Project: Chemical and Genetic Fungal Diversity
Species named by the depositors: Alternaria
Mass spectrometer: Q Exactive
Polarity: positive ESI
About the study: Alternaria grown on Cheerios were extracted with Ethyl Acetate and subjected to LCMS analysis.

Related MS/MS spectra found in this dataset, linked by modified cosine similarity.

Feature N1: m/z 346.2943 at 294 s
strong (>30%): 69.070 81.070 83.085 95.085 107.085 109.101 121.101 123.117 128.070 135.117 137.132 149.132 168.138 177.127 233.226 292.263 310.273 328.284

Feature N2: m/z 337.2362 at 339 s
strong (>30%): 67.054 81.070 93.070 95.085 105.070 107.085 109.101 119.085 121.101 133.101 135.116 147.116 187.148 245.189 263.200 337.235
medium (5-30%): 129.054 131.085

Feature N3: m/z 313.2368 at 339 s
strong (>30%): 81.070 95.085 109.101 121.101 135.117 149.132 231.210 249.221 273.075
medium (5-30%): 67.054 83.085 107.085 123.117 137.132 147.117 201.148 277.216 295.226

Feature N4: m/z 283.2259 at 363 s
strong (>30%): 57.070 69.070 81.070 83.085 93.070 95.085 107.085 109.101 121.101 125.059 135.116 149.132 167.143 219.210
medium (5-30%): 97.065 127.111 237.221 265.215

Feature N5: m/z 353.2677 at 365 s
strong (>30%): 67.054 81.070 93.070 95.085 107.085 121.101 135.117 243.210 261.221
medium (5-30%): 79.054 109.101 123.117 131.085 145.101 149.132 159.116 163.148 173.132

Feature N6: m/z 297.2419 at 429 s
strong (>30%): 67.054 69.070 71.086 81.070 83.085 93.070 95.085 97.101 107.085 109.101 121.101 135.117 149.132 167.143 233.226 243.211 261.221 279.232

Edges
N6 to N5: +56.026, +C3H4O
N2 to N5: +16.031, +CH4
N4 to N6: +14.016, +CH2
N6 to N3: +15.995, +O
N6 to N1: +49.052, +CH7NO

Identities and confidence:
N5: [M+H]+ of MG 18:3, C21H36O4.
N6: Ion formula C18H33O3+; adduct and structure open.
N2: Ion formula C20H33O4+; adduct and structure open.
N4: Ion formula C17H31O3+; adduct and structure open.
N3: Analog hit: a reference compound | O=C(O)CCCCCCCCCCC(=O)CCCCC(=O)O | [M+H]+ | delta -1.9793 | +CH2 -O. Likely C18H32O4, observed as [M+H]+. The scaffold is a hypothesis.
N1: Ion formula C19H40NO4+; adduct and structure open.
